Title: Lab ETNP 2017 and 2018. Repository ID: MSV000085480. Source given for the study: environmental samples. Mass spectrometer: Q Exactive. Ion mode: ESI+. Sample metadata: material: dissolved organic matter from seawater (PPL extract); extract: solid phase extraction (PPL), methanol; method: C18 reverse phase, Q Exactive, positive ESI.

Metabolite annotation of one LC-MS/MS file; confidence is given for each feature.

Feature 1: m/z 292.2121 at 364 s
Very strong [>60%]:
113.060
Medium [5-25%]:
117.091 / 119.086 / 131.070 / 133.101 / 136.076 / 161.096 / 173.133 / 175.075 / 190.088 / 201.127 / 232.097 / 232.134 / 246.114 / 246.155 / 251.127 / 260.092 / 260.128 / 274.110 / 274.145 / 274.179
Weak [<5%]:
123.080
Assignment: C14H30NO5+; most likely C14H26O5 as [M+NH4]+. No structure assigned. Estimated probability 0.91.
Peaks: 113.060 C6H9O2+; 117.091 C6H13O2+; 119.086 C9H11+; 123.080 C8H11O+; 131.070 C6H11O3+; 133.101 C10H13+; 161.096 C11H13O+; 173.133 C13H17+

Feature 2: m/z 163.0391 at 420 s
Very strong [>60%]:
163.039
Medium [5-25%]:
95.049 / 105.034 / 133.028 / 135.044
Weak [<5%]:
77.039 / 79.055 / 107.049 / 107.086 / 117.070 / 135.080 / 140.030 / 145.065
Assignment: C9H7O3+; most likely C9H6O3 as [M+H]+. No structure assigned. Estimated probability 0.72.
Peaks: 79.055 C6H7+; 105.034 C7H5O+; 107.049 C7H7O+; 133.028 C8H5O2+; 135.044 C8H7O2+; 163.039 C9H7O3+ precursor

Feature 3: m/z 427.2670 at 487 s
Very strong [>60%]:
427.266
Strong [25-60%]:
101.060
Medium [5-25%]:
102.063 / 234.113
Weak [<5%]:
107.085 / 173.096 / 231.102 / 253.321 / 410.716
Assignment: C21H40NaO7+; most likely C21H40O7 as [M+Na]+. No structure assigned. Class: Fatty Acyls. Another ion of the same compound would help confirm this. Estimated probability 0.91.
Peaks: 101.060 C5H9O2+; 107.085 C8H11+; 173.096 C12H13O+; 427.266 C21H40NaO7+ precursor

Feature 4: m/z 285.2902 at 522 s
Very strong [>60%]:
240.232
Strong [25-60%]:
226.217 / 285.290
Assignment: C17H37N2O+; most likely C17H36N2O as [M+H]+. No structure assigned. Estimated probability 0.89.
Chance of each structure for C17H36N2O [M+H]+: 17% N-[3-(Dimethylamino)propyl]dodecanamide, CCCCCCCCCCCC(=O)NCCCN(C)C; 83% something else
Peaks: 226.217 C14H28NO+; 240.232 C15H30NO+; 285.290 C17H37N2O+ precursor

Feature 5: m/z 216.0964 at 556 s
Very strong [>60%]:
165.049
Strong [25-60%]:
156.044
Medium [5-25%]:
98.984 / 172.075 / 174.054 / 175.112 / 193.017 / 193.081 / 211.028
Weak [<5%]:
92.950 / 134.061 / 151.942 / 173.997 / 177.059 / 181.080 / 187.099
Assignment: Not annotated.

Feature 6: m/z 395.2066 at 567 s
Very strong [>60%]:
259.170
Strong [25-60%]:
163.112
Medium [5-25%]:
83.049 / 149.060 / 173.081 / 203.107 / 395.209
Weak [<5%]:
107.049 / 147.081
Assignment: Tentative composition C21H31O7+. Estimated probability 0.64.
Peaks: 83.049 C5H7O+; 107.049 C7H7O+; 147.081 C10H11O+; 149.060 C9H9O2+; 163.112 C11H15O+; 173.081 C8H13O4+; 203.107 C13H15O2+; 259.170 C17H23O2+; 395.209 C21H31O7+ precursor

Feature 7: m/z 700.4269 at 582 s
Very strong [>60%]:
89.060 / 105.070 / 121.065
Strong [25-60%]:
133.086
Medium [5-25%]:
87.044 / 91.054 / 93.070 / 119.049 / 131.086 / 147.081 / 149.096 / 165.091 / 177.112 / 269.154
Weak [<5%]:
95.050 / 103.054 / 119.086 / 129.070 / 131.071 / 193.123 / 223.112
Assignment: C36H62NO12+; most likely C36H58O12 as [M+NH4]+. No structure assigned. Estimated probability 0.95.
Peaks: 87.044 C4H7O2+; 89.060 C4H9O2+; 91.054 C7H7+; 93.070 C7H9+; 95.050 C6H7O+; 103.054 C8H7+; 105.070 C8H9+; 119.049 C8H7O+; 121.065 C8H9O+; 131.071 C6H11O3+; 131.086 C10H11+; 133.086 C6H13O3+; 147.081 C10H11O+; 149.096 C10H13O+; 165.091 C10H13O2+; 177.112 C8H17O4+; 269.154 C18H21O2+

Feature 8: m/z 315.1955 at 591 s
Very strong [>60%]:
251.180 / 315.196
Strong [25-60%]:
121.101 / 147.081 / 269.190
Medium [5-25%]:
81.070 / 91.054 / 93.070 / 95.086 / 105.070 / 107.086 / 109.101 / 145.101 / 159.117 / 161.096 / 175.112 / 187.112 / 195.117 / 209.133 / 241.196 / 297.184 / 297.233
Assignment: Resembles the [M+H-H2O]+ spectrum of 7-hydroxy-1,4a-dimethyl-9-oxo-7-propan-2-yl-2,3,4,4b,5,6,10,10a-octahydrophenanthrene-1-carboxylic acid (CC(C)C1(O)C=C2C(=O)CC3C(C)(C(=O)O)CCCC3(C)C2CC1, m/z 317.2111); the precursor differs by -H2. 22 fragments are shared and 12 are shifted. Ion formula C20H27O3+. The formula is firmer than the structure.
Peaks: 81.070 C6H9+; 91.054 C7H7+; 93.070 C7H9+; 95.086 C7H11+; 105.070 C8H9+; 107.086 C8H11+; 109.101 C8H13+; 121.101 C9H13+; 145.101 C11H13+; 147.081 C10H11O+; 159.117 C12H15+; 161.096 C11H13O+; 175.112 C12H15O+; 187.112 C13H15O+; 195.117 C15H15+; 209.133 C16H17+; 241.196 C18H25+; 251.180 C19H23+; 269.190 C19H25O+; 297.184 C20H25O2+; 315.196 C20H27O3+ precursor

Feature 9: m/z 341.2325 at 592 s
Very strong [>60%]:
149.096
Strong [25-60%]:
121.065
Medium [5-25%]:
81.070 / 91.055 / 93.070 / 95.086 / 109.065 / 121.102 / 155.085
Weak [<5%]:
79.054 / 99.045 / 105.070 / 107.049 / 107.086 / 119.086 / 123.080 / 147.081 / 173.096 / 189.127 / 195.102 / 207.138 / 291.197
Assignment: Tentative composition C19H33O5+. Estimated probability 0.69.
Peaks: 81.070 C6H9+; 91.055 C7H7+; 93.070 C7H9+; 95.086 C7H11+; 107.049 C7H7O+; 107.086 C8H11+; 109.065 C7H9O+; 121.065 C8H9O+; 121.102 C9H13+; 123.080 C8H11O+; 147.081 C10H11O+; 149.096 C10H13O+; 155.085 C12H11+; 207.138 C13H19O2+

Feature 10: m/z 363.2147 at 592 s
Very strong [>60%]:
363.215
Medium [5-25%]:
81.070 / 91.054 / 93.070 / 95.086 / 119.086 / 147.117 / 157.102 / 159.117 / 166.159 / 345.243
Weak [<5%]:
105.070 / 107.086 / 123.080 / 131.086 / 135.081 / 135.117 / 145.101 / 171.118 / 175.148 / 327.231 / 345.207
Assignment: The ion is C19H32NaO5+. Another ion of the same compound would help confirm this. Estimated probability 0.95.
Peaks: 81.070 C6H9+; 91.054 C7H7+; 93.070 C7H9+; 95.086 C7H11+; 105.070 C8H9+; 107.086 C8H11+; 119.086 C9H11+; 123.080 C8H11O+; 131.086 C10H11+; 135.081 C9H11O+; 135.117 C10H15+; 145.101 C11H13+; 147.117 C11H15+; 157.102 C12H13+; 159.117 C12H15+; 171.118 C13H15+; 175.148 C13H19+; 363.215 C19H32NaO5+ precursor

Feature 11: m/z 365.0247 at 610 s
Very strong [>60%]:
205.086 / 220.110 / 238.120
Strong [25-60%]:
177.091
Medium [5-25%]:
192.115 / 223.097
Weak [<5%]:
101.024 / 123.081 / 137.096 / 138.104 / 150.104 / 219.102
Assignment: Unassigned.

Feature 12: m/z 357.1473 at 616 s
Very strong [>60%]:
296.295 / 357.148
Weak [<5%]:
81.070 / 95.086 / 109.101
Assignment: No confident match or formula.

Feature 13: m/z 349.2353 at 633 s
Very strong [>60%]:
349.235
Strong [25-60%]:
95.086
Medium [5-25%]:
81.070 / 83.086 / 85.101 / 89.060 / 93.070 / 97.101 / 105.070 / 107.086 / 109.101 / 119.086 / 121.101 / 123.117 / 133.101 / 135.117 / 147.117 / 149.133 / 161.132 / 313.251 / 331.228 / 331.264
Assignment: The ion is C19H34NaO4+. Another ion of the same compound would help confirm this. Estimated probability 0.96.
Peaks: 81.070 C6H9+; 83.086 C6H11+; 85.101 C6H13+; 93.070 C7H9+; 95.086 C7H11+; 97.101 C7H13+; 105.070 C8H9+; 107.086 C8H11+; 109.101 C8H13+; 119.086 C9H11+; 121.101 C9H13+; 123.117 C9H15+; 133.101 C10H13+; 135.117 C10H15+; 147.117 C11H15+; 149.133 C11H17+; 161.132 C12H17+; 349.235 C19H34NaO4+ precursor

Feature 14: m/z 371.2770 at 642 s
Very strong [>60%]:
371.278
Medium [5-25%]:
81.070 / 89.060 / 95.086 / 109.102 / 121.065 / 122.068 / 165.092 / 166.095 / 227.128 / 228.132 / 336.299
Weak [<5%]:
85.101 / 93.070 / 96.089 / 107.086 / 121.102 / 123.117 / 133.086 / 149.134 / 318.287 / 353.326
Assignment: C19H40NaO5+; most likely C19H40O5 as [M+Na]+. No structure assigned. Class: Organooxygen compounds. Another ion of the same compound would help confirm this. Estimated probability 0.92.
Peaks: 81.070 C6H9+; 85.101 C6H13+; 93.070 C7H9+; 95.086 C7H11+; 107.086 C8H11+; 109.102 C8H13+; 121.065 C8H9O+; 121.102 C9H13+; 123.117 C9H15+; 149.134 C11H17+; 371.278 C19H40NaO5+ precursor

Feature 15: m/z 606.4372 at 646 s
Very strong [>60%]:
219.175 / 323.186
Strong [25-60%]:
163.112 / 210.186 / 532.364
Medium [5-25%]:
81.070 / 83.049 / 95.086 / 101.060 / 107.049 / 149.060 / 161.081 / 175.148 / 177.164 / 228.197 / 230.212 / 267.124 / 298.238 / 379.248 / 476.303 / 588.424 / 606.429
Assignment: C35H60NO7+; most likely C35H59NO7 as [M+H]+. No structure assigned. Estimated probability 0.79.
Peaks: 81.070 C6H9+; 83.049 C5H7O+; 95.086 C7H11+; 101.060 C5H9O2+; 107.049 C7H7O+; 149.060 C9H9O2+; 161.081 C7H13O4+; 163.112 C11H15O+; 175.148 C13H19+; 177.164 C13H21+; 210.186 C13H24NO+; 219.175 C15H23O+; 228.197 C13H26NO2+; 230.212 C13H28NO2+; 267.124 C14H19O5+; 298.238 C17H32NO3+; 323.186 C18H27O5+; 379.248 C22H35O5+; 532.364 C31H50NO6+

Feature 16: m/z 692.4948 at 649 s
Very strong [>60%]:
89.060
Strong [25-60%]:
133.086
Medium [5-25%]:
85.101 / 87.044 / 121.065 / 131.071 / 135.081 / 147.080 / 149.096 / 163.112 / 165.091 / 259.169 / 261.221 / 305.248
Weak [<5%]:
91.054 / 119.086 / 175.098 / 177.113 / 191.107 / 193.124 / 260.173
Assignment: Level 3: related to the [M+NH4]+ ion of Nonoxynol-9, CCCCCCCCCc1ccc(OCCOCCOCCOCCOCCOCCOCCOCCOCCO)cc1, with +C3H6O (+58.0419 Da). (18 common, 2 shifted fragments) So [M+NH4]+ of C36H66O11. The link is tentative.
Peaks: 85.101 C6H13+; 87.044 C4H7O2+; 89.060 C4H9O2+; 91.054 C7H7+; 119.086 C9H11+; 121.065 C8H9O+; 131.071 C6H11O3+; 133.086 C6H13O3+; 135.081 C9H11O+; 147.080 C10H11O+; 149.096 C10H13O+; 163.112 C11H15O+; 165.091 C10H13O2+; 175.098 C8H15O4+; 177.113 C8H17O4+; 191.107 C12H15O2+; 305.248 C20H33O2+

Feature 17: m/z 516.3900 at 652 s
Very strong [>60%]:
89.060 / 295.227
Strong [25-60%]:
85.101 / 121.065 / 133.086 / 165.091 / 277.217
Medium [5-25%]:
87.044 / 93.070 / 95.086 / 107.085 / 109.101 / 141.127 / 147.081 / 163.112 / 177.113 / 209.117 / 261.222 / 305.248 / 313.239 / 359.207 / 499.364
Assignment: The ion is C28H54NO7+. Estimated probability 1.00.
Peaks: 85.101 C6H13+; 87.044 C4H7O2+; 93.070 C7H9+; 95.086 C7H11+; 107.085 C8H11+; 109.101 C8H13+; 121.065 C8H9O+; 141.127 C9H17O+; 147.081 C10H11O+; 163.112 C11H15O+; 165.091 C10H13O2+; 209.117 C12H17O3+; 261.222 C18H29O+; 277.217 C18H29O2+; 295.227 C18H31O3+; 313.239 C18H33O4+; 359.207 C18H31O7+; 499.364 C28H51O7+

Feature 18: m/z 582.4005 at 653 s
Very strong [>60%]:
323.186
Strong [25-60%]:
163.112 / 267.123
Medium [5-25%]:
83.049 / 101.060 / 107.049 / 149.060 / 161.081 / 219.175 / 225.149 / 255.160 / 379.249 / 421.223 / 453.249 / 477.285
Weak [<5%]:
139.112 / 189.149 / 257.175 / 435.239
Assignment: C32H56NO8+; most likely C32H52O8 as [M+NH4]+. No structure assigned. Estimated probability 0.92.
Peaks: 83.049 C5H7O+; 101.060 C5H9O2+; 107.049 C7H7O+; 139.112 C9H15O+; 149.060 C9H9O2+; 161.081 C7H13O4+; 163.112 C11H15O+; 219.175 C15H23O+; 225.149 C13H21O3+; 255.160 C14H23O4+; 257.175 C14H25O4+; 267.123 C14H19O5+; 323.186 C18H27O5+; 379.249 C22H35O5+; 453.249 C24H37O8+

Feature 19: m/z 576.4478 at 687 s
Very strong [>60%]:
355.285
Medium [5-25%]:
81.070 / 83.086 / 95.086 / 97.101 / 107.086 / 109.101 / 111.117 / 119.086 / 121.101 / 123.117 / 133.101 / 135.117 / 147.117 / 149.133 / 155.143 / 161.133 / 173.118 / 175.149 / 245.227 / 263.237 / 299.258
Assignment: C31H62NO8+; most likely C31H58O8 as [M+NH4]+. No structure assigned. Estimated probability 0.99.
Peaks: 81.070 C6H9+; 83.086 C6H11+; 95.086 C7H11+; 97.101 C7H13+; 107.086 C8H11+; 109.101 C8H13+; 111.117 C8H15+; 119.086 C9H11+; 121.101 C9H13+; 123.117 C9H15+; 133.101 C10H13+; 135.117 C10H15+; 147.117 C11H15+; 149.133 C11H17+; 155.143 C10H19O+; 161.133 C12H17+; 173.118 C9H17O3+; 175.149 C13H19+; 245.227 C18H29+; 263.237 C18H31O+; 299.258 C18H35O3+; 355.285 C21H39O4+

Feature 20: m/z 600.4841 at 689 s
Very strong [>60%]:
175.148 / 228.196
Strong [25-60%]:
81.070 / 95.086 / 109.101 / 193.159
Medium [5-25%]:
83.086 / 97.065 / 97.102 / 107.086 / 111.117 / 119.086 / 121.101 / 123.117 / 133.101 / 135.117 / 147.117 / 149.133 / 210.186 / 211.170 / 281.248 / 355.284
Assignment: Precursor ion composition C34H66NO7+; no structure assigned.
Peaks: 81.070 C6H9+; 83.086 C6H11+; 95.086 C7H11+; 97.065 C6H9O+; 97.102 C7H13+; 107.086 C8H11+; 109.101 C8H13+; 111.117 C8H15+; 119.086 C9H11+; 121.101 C9H13+; 123.117 C9H15+; 133.101 C10H13+; 135.117 C10H15+; 147.117 C11H15+; 149.133 C11H17+; 175.148 C13H19+; 193.159 C13H21O+; 210.186 C13H24NO+; 211.170 C13H23O2+; 228.196 C13H26NO2+; 281.248 C18H33O2+; 355.284 C21H39O4+

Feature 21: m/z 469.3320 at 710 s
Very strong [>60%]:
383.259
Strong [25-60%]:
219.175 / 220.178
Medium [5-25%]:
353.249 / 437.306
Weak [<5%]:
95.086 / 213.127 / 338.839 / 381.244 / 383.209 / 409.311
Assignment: The ion is C30H45O4+. Estimated probability 0.96.
Peaks: 95.086 C7H11+; 219.175 C15H23O+; 383.259 C25H35O3+; 409.311 C28H41O2+; 437.306 C29H41O3+
